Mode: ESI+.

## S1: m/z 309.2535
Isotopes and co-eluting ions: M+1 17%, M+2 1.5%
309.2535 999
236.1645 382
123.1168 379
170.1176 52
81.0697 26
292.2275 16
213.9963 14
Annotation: Ion C18H33N2O2+, likely [M+H]+ of C18H32N2O2; structure open. Estimated probability 0.97. Elutes at 28 s. CE 30.
Peaks:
  309.2535 precursor
  292.2275 C18H30NO2+ loss of NH3
  236.1645 C14H22NO2+ loss of C4H11N
  170.1176 C9H16NO2+
  123.1168 C9H15+
  81.0697 C6H9+

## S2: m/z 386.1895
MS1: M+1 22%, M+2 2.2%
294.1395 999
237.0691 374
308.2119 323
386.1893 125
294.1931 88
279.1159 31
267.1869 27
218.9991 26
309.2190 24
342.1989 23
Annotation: Formula only (level 4): C21H27N3O2S, [M+H]+. Elutes at 28 s. CE 30.
Peaks:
  386.1893 precursor
  308.2119 C20H26N3+ loss of CH2O2S
  294.1395 C15H22N2O2S+•
  237.0691 C11H13N2O2S+

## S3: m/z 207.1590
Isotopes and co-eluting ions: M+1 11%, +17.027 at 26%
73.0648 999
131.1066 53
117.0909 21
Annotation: Ion C10H23O4+, likely [M+H]+ of C10H22O4; structure open. Estimated probability 0.99. Elutes at 29 s. CE 30.
Peaks:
  131.1066 C7H15O2+ loss of C3H8O2
  73.0648 C4H9O+
Structure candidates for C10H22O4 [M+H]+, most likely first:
  COCC(C)OCC(C)OCC(C)O, p=44%
  2-[2-(2-methoxypropoxy)propoxy]propan-1-ol, COC(C)COC(C)COC(C)CO, p=4%
  other, p=52%

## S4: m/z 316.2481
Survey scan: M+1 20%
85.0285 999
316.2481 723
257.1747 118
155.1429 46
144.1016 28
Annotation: acylcarnitine; CAR 10:0; C17H33NO4; [M+H]+. Elutes at 32 s. CE 30.
Peaks:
  316.2481 precursor
  257.1747 C14H25O4+ loss of C3H9N
  155.1429 C10H19O+
  85.0285 C4H5O2+

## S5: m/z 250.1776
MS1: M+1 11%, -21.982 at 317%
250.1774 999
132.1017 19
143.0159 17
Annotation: Ion C13H25NNaO2+, likely [M+Na]+ of C13H25NO2; structure open. This ion alone may not settle the call. Estimated probability 0.90. Elutes at 33 s. CE 30.
Peaks:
  250.1774 precursor
  132.1017 C6H14NO2+

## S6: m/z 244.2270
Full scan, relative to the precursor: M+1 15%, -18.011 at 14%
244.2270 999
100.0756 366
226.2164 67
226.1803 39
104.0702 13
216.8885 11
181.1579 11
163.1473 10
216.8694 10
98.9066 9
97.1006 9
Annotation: Ion C14H30NO2+, likely [M+H]+ of C14H29NO2; structure open. Estimated probability 0.92. Elutes at 34 s. CE 30.
Peaks:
  244.2270 precursor
  226.2164 C14H28NO+ loss of H2O
  100.0756 C5H10NO+

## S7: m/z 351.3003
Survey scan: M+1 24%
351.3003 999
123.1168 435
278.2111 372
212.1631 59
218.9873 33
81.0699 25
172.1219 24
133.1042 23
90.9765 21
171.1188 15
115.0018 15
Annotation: Ion C21H39N2O2+, likely [M+H]+ of C21H38N2O2; structure open. Estimated probability 0.93. Elutes at 36 s. CE 30.
Peaks:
  351.3003 precursor
  278.2111 C17H28NO2+ loss of C4H11N
  123.1168 C9H15+
  81.0699 C6H9+
Structure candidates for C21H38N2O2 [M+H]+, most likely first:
  CCCCCCCCC1CC(=O)N(C2CC(C)(C)NC(C)(C)C2)C1=O, p=23%
  CCC1C(=O)N(C2CC(C)(C)NC(C)(C)C2)C(=O)C1C(C)(CC)CC, p=5%
  CCC(C)(C)CC1C(=O)N(C2CC(C)(C)NC(C)(C)C2)C(=O)C1(C)C, p=4%
  other, p=68%

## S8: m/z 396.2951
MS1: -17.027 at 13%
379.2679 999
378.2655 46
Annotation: No annotation. Elutes at 39 s. CE 30.

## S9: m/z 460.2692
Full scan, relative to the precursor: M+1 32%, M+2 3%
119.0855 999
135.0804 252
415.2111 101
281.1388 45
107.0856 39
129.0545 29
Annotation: Level 4: C26H38NO6+. Elutes at 40 s. CE 30.
Peaks:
  415.2111 C24H31O6+ loss of C2H7N
  281.1388 C15H21O5+
  135.0804 C9H11O+
  119.0855 C9H11+

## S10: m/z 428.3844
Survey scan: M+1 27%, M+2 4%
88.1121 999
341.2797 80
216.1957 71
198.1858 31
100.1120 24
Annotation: Formula C24H49N3O3 ([M+H]+), rings plus double bonds: 2. No structure assigned. Elutes at 42 s. CE 30.
Peaks:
  341.2797 C19H37N2O3+ loss of C5H13N
  216.1957 C12H26NO2+
  88.1121 C5H14N+

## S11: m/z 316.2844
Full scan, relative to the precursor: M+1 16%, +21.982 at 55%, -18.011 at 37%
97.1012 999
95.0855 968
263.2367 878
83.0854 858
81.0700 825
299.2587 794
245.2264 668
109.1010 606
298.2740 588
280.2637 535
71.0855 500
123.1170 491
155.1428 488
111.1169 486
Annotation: The ion is C18H38NO3+. Estimated probability 1.00. Elutes at 44 s. CE 30.
Peaks:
  299.2587 C18H35O3+ loss of NH3
  298.2740 C18H36NO2+ loss of H2O
  280.2637 C18H34NO+ loss of 2 H2O
  263.2367 C18H31O+ loss of 2 H2O + NH3
  245.2264 C18H29+ loss of H9NO3
  155.1428 C10H19O+
  123.1170 C9H15+
  111.1169 C8H15+
  109.1010 C8H13+
  97.1012 C7H13+
  95.0855 C7H11+
  83.0854 C6H11+
  81.0700 C6H9+
  71.0855 C5H11+

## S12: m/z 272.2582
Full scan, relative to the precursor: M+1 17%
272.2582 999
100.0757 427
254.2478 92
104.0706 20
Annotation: Ion C16H34NO2+, likely [M+H]+ of C16H33NO2; structure open. Estimated probability 0.96. Elutes at 44 s. CE 30.
Peaks:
  272.2582 precursor
  254.2478 C16H32NO+ loss of H2O
  104.0706 C4H10NO2+
  100.0757 C5H10NO+
Structure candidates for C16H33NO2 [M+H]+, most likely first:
  4-dodecyl-4-oxidomorpholin-4-ium, CCCCCCCCCCCC[N+]1([O-])CCOCC1, p=23%
  other, p=77%

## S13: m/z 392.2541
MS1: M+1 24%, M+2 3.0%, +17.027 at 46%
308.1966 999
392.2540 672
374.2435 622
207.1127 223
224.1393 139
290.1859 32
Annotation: The ion is C21H34N3O4+. Estimated probability 1.00. Elutes at 45 s. CE 30.
Peaks:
  392.2540 precursor
  374.2435 C21H32N3O3+ loss of H2O
  308.1966 C16H26N3O3+ loss of C5H8O
  224.1393 C11H18N3O2+
  207.1127 C11H15N2O2+

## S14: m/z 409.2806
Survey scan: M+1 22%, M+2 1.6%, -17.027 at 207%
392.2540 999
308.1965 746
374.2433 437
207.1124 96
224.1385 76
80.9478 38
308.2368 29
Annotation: Best ion formula, uncertain: C21H37N4O4+. Estimated probability 0.89. Elutes at 45 s. CE 30.
Peaks:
  392.2540 C21H34N3O4+ loss of NH3
  374.2433 C21H32N3O3+ loss of H2O + NH3
  308.1965 C16H26N3O3+
  224.1385 C11H18N3O2+
  207.1124 C11H15N2O2+

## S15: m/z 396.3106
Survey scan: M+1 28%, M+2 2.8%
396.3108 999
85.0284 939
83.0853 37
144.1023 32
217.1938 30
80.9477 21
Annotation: The ion is C23H42NO4+. Class: Fatty Acyls. Estimated probability 1.00. Elutes at 52 s. CE 30.
Peaks:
  396.3108 precursor
  85.0284 C4H5O2+

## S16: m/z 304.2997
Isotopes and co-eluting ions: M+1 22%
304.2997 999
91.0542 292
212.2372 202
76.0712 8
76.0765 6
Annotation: The ion is C21H38N+. Estimated probability 1.00. Elutes at 55 s. CE 30.
Peaks:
  304.2997 precursor
  212.2372 C14H30N+ loss of C7H8
  91.0542 C7H7+

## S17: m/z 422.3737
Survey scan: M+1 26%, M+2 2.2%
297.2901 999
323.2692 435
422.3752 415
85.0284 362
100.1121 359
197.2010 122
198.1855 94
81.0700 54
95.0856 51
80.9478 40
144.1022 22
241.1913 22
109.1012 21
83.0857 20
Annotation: Ion C25H48N3O2+, likely [M+H]+ of C25H47N3O2; structure open. Estimated probability 0.96. Elutes at 61 s. CE 30.
Peaks:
  422.3752 precursor
  323.2692 C19H35N2O2+ loss of C6H13N
  297.2901 C18H37N2O+
  198.1855 C12H24NO+
  197.2010 C12H25N2+
  100.1121 C6H14N+
  95.0856 C7H11+
  85.0284 C4H5O2+
  81.0700 C6H9+
Structure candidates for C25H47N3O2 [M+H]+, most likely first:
  O=C(CCCCCCCCCCCNC(=O)NC1CCCCC1)NC1CCCCC1 (in silico), p=23%
  other, p=77%

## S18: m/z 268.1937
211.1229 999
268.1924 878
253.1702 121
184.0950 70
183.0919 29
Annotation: Unknown. Elutes at 69 s. CE 30.

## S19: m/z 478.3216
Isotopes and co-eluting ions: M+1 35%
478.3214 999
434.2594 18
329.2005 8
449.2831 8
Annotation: Ion C33H40N3+, likely [M+H]+ of C33H39N3; structure open. Estimated probability 0.92. Elutes at 79 s. CE 30.
Peaks:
  478.3214 precursor
  449.2831 C31H35N3+•
  434.2594 C30H32N3+ loss of C3H8
  329.2005 C23H25N2+
Structure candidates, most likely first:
  CCN=C1C=CC(=C(c2ccc(N(CC)CC)cc2)c2ccc(N(CC)CC)cc2)c2ccccc21 as [M+H]+, p=46%
  cascade blue, CCNc1cc(C(=C2C=CC(=[N+](CC)CC)C=C2)c2ccc(N(CC)CC)cc2)cc2ccccc12 as [M]+, p=15%
  CCN(CC)c1ccc(C(c2ccc(N(CC)CC)cc2)c2ccc(N3CC3)c3ccccc23)cc1 as [M+H]+, p=5%
  other, p=34%

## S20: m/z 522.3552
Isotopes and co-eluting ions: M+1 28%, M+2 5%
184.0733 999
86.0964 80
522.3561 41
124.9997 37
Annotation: The ion is C26H53NO7P+. Class: Glycerophospholipids. Estimated probability 1.00. Elutes at 82 s. CE 30.
Peaks:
  522.3561 precursor
  184.0733 C5H15NO4P+
  86.0964 C5H12N+

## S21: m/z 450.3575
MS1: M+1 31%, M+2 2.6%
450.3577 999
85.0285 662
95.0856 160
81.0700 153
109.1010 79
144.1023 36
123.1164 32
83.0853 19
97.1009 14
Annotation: The ion is C27H48NO4+. Estimated probability 1.00. Elutes at 84 s. CE 30.
Peaks:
  450.3577 precursor
  144.1023 C7H14NO2+
  123.1164 C9H15+
  109.1010 C8H13+
  95.0856 C7H11+
  85.0285 C4H5O2+
  81.0700 C6H9+

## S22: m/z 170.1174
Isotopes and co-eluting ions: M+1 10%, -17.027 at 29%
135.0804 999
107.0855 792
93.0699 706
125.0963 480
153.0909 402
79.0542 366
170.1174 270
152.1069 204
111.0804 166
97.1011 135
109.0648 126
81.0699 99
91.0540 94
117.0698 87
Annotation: The ion is C9H16NO2+. Estimated probability 1.00. Elutes at 88 s. CE 30.
Peaks:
  170.1174 precursor
  153.0909 C9H13O2+ loss of NH3
  152.1069 C9H14NO+ loss of H2O
  135.0804 C9H11O+ loss of H2O + NH3
  125.0963 C8H13O+ loss of CH3NO
  117.0698 C9H9+ loss of 2 H2O + NH3
  111.0804 C7H11O+ loss of C2H5NO
  109.0648 C7H9O+ loss of C2H7NO
  107.0855 C8H11+ loss of CH5NO2
  97.1011 C7H13+ loss of C2H3NO2
  93.0699 C7H9+ loss of C2H7NO2
  91.0540 C7H7+ loss of C2H9NO2
  81.0699 C6H9+ loss of C3H7NO2
  79.0542 C6H7+ loss of C3H9NO2

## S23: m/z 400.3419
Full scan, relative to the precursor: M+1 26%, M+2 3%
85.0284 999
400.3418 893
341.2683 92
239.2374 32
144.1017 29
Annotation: The ion is C23H46NO4+. Estimated probability 1.00. Elutes at 88 s. CE 30.
Peaks:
  400.3418 precursor
  341.2683 C20H37O4+ loss of C3H9N
  85.0284 C4H5O2+

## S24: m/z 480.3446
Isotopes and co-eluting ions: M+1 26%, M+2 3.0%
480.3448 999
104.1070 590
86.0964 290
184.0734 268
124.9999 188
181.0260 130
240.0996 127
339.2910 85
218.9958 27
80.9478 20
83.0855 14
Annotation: Ion C24H51NO6P+, likely [M+H]+ of C24H50NO6P; structure open. Estimated probability 0.96. Elutes at 93 s. CE 30.
Peaks:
  480.3448 precursor
  240.0996 C8H19NO5P+
  184.0734 C5H15NO4P+
  181.0260 C5H10O5P+
  124.9999 C2H6O4P+
  104.1070 C5H14NO+
  86.0964 C5H12N+

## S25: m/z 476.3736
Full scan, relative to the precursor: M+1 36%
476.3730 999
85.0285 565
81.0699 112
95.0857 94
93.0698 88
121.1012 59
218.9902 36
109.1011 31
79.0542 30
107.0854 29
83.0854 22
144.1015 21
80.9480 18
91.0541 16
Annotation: The ion is C29H50NO4+. Estimated probability 1.00. Elutes at 98 s. CE 30.
Peaks:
  476.3730 precursor
  121.1012 C9H13+
  109.1011 C8H13+
  107.0854 C8H11+
  95.0857 C7H11+
  93.0698 C7H9+
  85.0285 C4H5O2+
  81.0699 C6H9+
  79.0542 C6H7+

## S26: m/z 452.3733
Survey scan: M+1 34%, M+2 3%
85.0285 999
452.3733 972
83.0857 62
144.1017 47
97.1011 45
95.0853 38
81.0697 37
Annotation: The ion is C27H50NO4+. Class: Fatty Acyls. Estimated probability 1.00. Elutes at 106 s. CE 30.
Peaks:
  452.3733 precursor
  144.1017 C7H14NO2+
  97.1011 C7H13+
  85.0285 C4H5O2+
  83.0857 C6H11+

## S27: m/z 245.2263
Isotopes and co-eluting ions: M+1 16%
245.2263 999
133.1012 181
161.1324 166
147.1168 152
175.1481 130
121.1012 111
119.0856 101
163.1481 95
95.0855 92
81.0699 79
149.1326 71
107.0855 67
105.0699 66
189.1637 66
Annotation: The ion is C18H29+. May be an in-source fragment. Estimated probability 1.00. Elutes at 112 s. CE 30.
Peaks:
  245.2263 precursor
  189.1637 C14H21+ loss of C4H8
  175.1481 C13H19+ loss of C5H10
  163.1481 C12H19+ loss of C6H10
  161.1324 C12H17+ loss of C6H12
  149.1326 C11H17+ loss of C7H12
  147.1168 C11H15+ loss of C7H14
  133.1012 C10H13+
  121.1012 C9H13+
  119.0856 C9H11+
  107.0855 C8H11+
  105.0699 C8H9+
  95.0855 C7H11+
  81.0699 C6H9+

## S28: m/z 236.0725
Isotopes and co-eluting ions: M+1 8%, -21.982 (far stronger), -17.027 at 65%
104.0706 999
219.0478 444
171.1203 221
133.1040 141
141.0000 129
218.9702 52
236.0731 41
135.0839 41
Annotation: No annotation. Elutes at 130 s. CE 30.

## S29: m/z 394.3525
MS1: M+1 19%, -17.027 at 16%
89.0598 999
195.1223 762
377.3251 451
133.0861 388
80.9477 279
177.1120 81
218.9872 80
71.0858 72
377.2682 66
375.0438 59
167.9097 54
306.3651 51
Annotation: Ion C21H48NO5+, likely [M+NH4]+ of C21H44O5; structure open. Class: Organooxygen compounds. Estimated probability 0.93. Elutes at 136 s. CE 30.
Peaks:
  377.3251 C21H45O5+ loss of NH3
  195.1223 C8H19O5+
  71.0858 C5H11+
Structure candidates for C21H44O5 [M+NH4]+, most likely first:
  2-[2-[2-(2-tridecoxyethoxy)ethoxy]ethoxy]ethanol, CCCCCCCCCCCCCOCCOCCOCCOCCO, p=13%
  2-[2-[2-(2-tridecan-7-yloxyethoxy)ethoxy]ethoxy]ethanol, CCCCCCC(CCCCCC)OCCOCCOCCOCCO, p=6%
  CCCCCCCCCCCC(C)OCCOCCOCCOCCO (in silico), p=4%
  other, p=77%

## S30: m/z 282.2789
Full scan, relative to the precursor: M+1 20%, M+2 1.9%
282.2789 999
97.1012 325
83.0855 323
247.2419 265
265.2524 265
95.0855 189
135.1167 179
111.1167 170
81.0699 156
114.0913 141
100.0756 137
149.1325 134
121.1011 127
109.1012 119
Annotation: Lipid FA 18:1 amide (C18H35NO, [M+H]+), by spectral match. Double-bond position and branching are not determined. Elutes at 146 s. CE 30.
Peaks:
  282.2789 precursor
  265.2524 C18H33O+ loss of NH3
  247.2419 C18H31+ loss of H2O + NH3
  149.1325 C11H17+
  135.1167 C10H15+
  121.1011 C9H13+
  114.0913 C6H12NO+
  111.1167 C8H15+
  109.1012 C8H13+
  100.0756 C5H10NO+
  97.1012 C7H13+
  95.0855 C7H11+
  83.0855 C6H11+
  81.0699 C6H9+

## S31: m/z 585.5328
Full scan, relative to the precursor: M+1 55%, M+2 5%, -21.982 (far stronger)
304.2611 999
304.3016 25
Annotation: The ion is C36H70N2NaO2+. This ion alone may not settle the call. Estimated probability 0.98. Elutes at 147 s. CE 30.
Peaks:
  304.2611 C18H35NNaO+

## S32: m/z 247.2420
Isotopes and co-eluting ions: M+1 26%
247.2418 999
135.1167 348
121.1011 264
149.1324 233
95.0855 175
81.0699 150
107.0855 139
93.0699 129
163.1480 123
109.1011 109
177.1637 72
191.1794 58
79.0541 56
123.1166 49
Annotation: The ion is C18H31+. May be an in-source fragment. Estimated probability 1.00. Elutes at 148 s. CE 30.
Peaks:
  247.2418 precursor
  191.1794 C14H23+ loss of C4H8
  177.1637 C13H21+ loss of C5H10
  163.1480 C12H19+ loss of C6H12
  149.1324 C11H17+ loss of C7H14
  135.1167 C10H15+
  123.1166 C9H15+
  121.1011 C9H13+
  109.1011 C8H13+
  107.0855 C8H11+
  95.0855 C7H11+
  93.0699 C7H9+
  81.0699 C6H9+
  79.0541 C6H7+

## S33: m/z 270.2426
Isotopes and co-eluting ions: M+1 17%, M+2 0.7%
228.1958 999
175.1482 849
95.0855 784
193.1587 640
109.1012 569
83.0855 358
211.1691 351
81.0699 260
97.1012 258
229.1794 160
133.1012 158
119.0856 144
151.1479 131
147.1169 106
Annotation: The ion is C16H32NO2+. Estimated probability 0.99. Elutes at 167 s. CE 30.
Peaks:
  228.1958 C13H26NO2+ loss of C3H6
  211.1691 C13H23O2+ loss of C3H9N
  193.1587 C13H21O+ loss of C3H11NO
  175.1482 C13H19+ loss of C3H13NO2
  151.1479 C11H19+
  147.1169 C11H15+
  133.1012 C10H13+
  119.0856 C9H11+
  109.1012 C8H13+
  97.1012 C7H13+
  95.0855 C7H11+
  83.0855 C6H11+
  81.0699 C6H9+

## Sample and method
Organism: Homo sapiens
Instrument: Thermo Q Exactive HF hybrid Orbitrap
Treatment: fatty acid supplementation
Time: 12 days
Method: reversed phase C18, positive mode
Material: iPSC-derived cardiomyocytes
Genotype: wild type
Mass range: lowmz
Study: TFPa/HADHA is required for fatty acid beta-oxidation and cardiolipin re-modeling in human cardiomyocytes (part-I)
